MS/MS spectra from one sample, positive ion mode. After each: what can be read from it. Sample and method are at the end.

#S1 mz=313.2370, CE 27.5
(81.070, 100) = C6H9+
(55.054, 87) = C4H7+
(67.054, 73) = C5H7+
(277.216, 71) = C18H29O2+
(93.070, 67) = C7H9+
(95.085, 61) = C7H11+
(79.054, 61) = C6H7+
(71.085, 60) = C5H11+
(69.070, 49) = C5H9+
(105.070, 45) = C8H9+
The ion is C18H33O4+. Confidence 1.00.

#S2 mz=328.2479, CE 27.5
(79.054, 100) = C6H7+
(67.054, 88) = C5H7+
(93.070, 85) = C7H9+
(91.054, 72) = C7H7+
(81.070, 69) = C6H9+
(55.055, 62) = C4H7+
(95.085, 51) = C7H11+
(105.070, 48) = C8H9+
(109.101, 43) = C8H13+
(95.049, 39) = C6H7O+
C18H34NO4+; most likely C18H30O4 as [M+NH4]+. No structure assigned. Confidence 0.94.

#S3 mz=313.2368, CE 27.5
(157.122, 100) = C9H17O2+
(71.085, 37) = C5H11+
(69.070, 34) = C5H9+
(55.055, 26) = C4H7+
(57.070, 26) = C4H9+
(99.080, 22) = C6H11O+
(93.070, 19) = C7H9+
(81.070, 18) = C6H9+
(95.085, 14) = C7H11+
(139.112, 13) = C9H15O+
The ion is C18H33O4+. Confidence 1.00.

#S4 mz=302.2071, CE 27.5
(72.081, 100) = C4H10N+
(143.118, 36) = C7H15N2O+
(86.096, 20) = C5H12N+
(171.112, 13) = C8H15N2O2+
(55.055, 4) = C4H7+
(84.081, 3)
(70.065, 3)
(132.101, 2)
(129.102, 2)
(157.133, 2)
C14H28N3O4+; most likely C14H27N3O4 as [M+H]+. No structure assigned. Confidence 0.99.
Candidates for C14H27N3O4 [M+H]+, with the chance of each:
Ala-Val-Ile, CCC(C)C(NC(=O)C(NC(=O)C(C)N)C(C)C)C(=O)O, p=0.18
Ala-Val-Leu, CC(C)CC(NC(=O)C(NC(=O)C(C)N)C(C)C)C(=O)O, p=0.12
not listed, p=0.70

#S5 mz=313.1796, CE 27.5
(313.179, 100) = C20H25O3+ (precursor)
(119.085, 58) = C9H11+
(133.101, 28) = C10H13+
(241.122, 25) = C16H17O2+
(131.085, 19) = C10H11+
(171.116, 17) = C13H15+
(105.070, 17) = C8H9+
(223.112, 17) = C16H15O+
(145.101, 16) = C11H13+
(55.055, 15) = C4H7+
The ion is C20H25O3+. Confidence 1.00.

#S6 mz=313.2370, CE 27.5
(295.226, 100) = C18H31O3+
(67.054, 54) = C5H7+
(95.085, 46) = C7H11+
(277.216, 44) = C18H29O2+
(93.070, 40) = C7H9+
(81.070, 37) = C6H9+
(55.055, 32) = C4H7+
(79.054, 31) = C6H7+
(71.085, 28) = C5H11+
(69.070, 28) = C5H9+
The ion is C18H33O4+. Confidence 1.00.
Candidates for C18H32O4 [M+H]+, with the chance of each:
CCCCCC(=O)CCCC(=O)CCCCCCCC(=O)O (in silico), p=0.08
not listed, p=0.92

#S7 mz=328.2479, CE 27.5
(55.018, 100) = C3H3O+
(55.054, 78) = C4H7+
(67.054, 58) = C5H7+
(125.096, 56) = C8H13O+
(81.070, 47) = C6H9+
(69.070, 40) = C5H9+
(95.085, 33) = C7H11+
(105.070, 25) = C8H9+
(79.054, 24) = C6H7+
(93.070, 24) = C7H9+
The ion is C18H34NO4+. Confidence 1.00.

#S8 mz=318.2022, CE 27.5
(86.096, 100) = C5H12N+
(173.128, 56) = C8H17N2O2+
(60.045, 26) = C2H6NO+
(84.081, 17) = C5H10N+
(70.065, 15) = C4H8N+
(128.107, 15) = C7H14NO+
(72.081, 14) = C4H10N+
(201.123, 12) = C9H17N2O3+
(87.055, 12) = C3H7N2O+
(69.070, 11) = C5H9+
C14H28N3O5+; most likely C14H27N3O5 as [M+H]+. No structure assigned. Confidence 0.96.
Candidates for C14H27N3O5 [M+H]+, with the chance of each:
Ser-Leu-Val, CC(C)CC(NC(=O)C(N)CO)C(=O)NC(C(=O)O)C(C)C, p=0.06
Ser-Ile-Val, CCC(C)C(NC(=O)C(N)CO)C(=O)NC(C(=O)O)C(C)C, p=0.04
Leu-Ser-Val, CC(C)CC(N)C(=O)NC(CO)C(=O)NC(C(=O)O)C(C)C, p=0.03
not listed, p=0.87

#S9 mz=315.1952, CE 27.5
(147.080, 100) = C10H11O+
(119.085, 24) = C9H11+
(91.054, 13) = C7H7+
(132.057, 12) = C9H8O+•
(199.111, 9) = C14H15O+
(173.096, 9) = C12H13O+
(69.070, 8) = C5H9+
(185.096, 7) = C13H13O+
(145.065, 6) = C10H9O+
(184.088, 6)
The ion is C20H27O3+. Confidence 1.00.

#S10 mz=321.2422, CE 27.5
(179.143, 100) = C12H19O+
(123.080, 100) = C8H11O+
(321.241, 75) = C20H33O3+ (precursor)
(109.065, 35) = C7H9O+
(265.179, 18) = C16H25O3+
(81.070, 17) = C6H9+
(95.085, 13) = C7H11+
(55.054, 13) = C4H7+
(67.054, 12) = C5H7+
(135.080, 11) = C9H11O+
The ion is C20H33O3+. Confidence 1.00.

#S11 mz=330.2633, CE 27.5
(71.085, 100) = C5H11+
(99.080, 64) = C6H11O+
(295.225, 33) = C18H31O3+
(277.216, 24) = C18H29O2+
(81.070, 13) = C6H9+
(95.085, 13) = C7H11+
(71.049, 9) = C4H7O+
(197.153, 9) = C12H21O2+
(69.070, 9) = C5H9+
(55.054, 9) = C4H7+
The ion is C18H36NO4+. Confidence 1.00.

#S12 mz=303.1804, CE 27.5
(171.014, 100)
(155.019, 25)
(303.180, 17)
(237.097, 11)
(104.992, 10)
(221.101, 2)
Unknown.

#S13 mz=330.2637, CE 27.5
(67.054, 100) = C5H7+
(109.101, 62) = C8H13+
(81.070, 61) = C6H9+
(55.054, 46) = C4H7+
(93.070, 45) = C7H9+
(173.117, 36) = C9H17O3+
(95.085, 34) = C7H11+
(91.054, 30) = C7H7+
(69.070, 28) = C5H9+
(79.054, 28) = C6H7+
The ion is C18H36NO4+. Confidence 1.00.

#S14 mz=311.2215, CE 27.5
(209.117, 100) = C12H17O3+
(111.044, 47) = C6H7O2+
(57.070, 46) = C4H9+
(95.049, 45) = C6H7O+
(237.112, 39)
(55.055, 34) = C4H7+
(83.049, 25) = C5H7O+
(93.070, 23) = C7H9+
(67.054, 23) = C5H7+
(81.070, 22) = C6H9+
The ion is C18H31O4+. Confidence 0.99.

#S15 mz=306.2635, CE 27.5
(306.263, 100) = C16H36NO4+ (precursor)
(244.227, 69) = C14H30NO2+
(70.065, 45) = C4H8N+
(200.201, 30) = C12H26NO+
(88.075, 19) = C4H10NO+
(146.117, 15) = C7H16NO2+
(132.102, 15) = C6H14NO2+
(57.070, 10) = C4H9+
(71.085, 7) = C5H11+
(86.096, 6) = C5H12N+
The ion is C16H36NO4+. Confidence 0.99.

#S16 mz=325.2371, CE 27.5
(307.226, 100) = C19H31O3+
(165.127, 77) = C11H17O+
(81.070, 64) = C6H9+
(109.065, 63) = C7H9O+
(69.070, 48) = C5H9+
(289.215, 47) = C19H29O2+
(55.054, 45) = C4H7+
(71.085, 45) = C5H11+
(95.085, 43) = C7H11+
(79.054, 36) = C6H7+
C19H33O4+; most likely C19H32O4 as [M+H]+. No structure assigned. Confidence 0.91.

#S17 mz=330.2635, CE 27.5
(67.054, 100) = C5H7+
(81.070, 100) = C6H9+
(93.070, 85) = C7H9+
(95.085, 68) = C7H11+
(79.054, 66) = C6H7+
(55.055, 63) = C4H7+
(69.070, 43) = C5H9+
(91.054, 42) = C7H7+
(105.070, 42) = C8H9+
(107.085, 36) = C8H11+
The ion is C18H36NO4+. Confidence 1.00.

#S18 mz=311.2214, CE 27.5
(67.054, 100) = C5H7+
(81.070, 89) = C6H9+
(93.070, 73) = C7H9+
(91.054, 61) = C7H7+
(95.085, 60) = C7H11+
(105.070, 59) = C8H9+
(55.054, 57) = C4H7+
(79.054, 55) = C6H7+
(275.200, 54) = C18H27O2+
(133.101, 45) = C10H13+
The ion is C18H31O4+. Confidence 1.00.

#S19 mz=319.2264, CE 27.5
(283.205, 100) = C20H27O+
(105.070, 59) = C8H9+
(93.070, 52) = C7H9+
(119.085, 49) = C9H11+
(98.975, 48)
(301.215, 47) = C20H29O2+
(116.986, 43)
(177.006, 41)
(134.996, 41)
(91.054, 38) = C7H7+
The ion is C20H31O3+. Confidence 1.00.

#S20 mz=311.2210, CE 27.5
(81.070, 100) = C6H9+
(67.054, 87) = C5H7+
(55.055, 79) = C4H7+
(93.070, 69) = C7H9+
(79.054, 60) = C6H7+
(95.085, 58) = C7H11+
(105.069, 57) = C8H9+
(107.085, 52) = C8H11+
(275.200, 51) = C18H27O2+
(133.101, 48) = C10H13+
The ion is C18H31O4+. Confidence 1.00.
Candidates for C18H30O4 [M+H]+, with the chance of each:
Sterebin A, CC(=O)C=CC1C(C)(O)C(O)C(O)C2C(C)(C)CCCC21C, p=0.24
not listed, p=0.76

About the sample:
Source given for the study: Manihot esculenta
Acquired on: Q Exactive
Title: Reference metabolome of Manihot esculenta, several tissues, redundant spectra removed
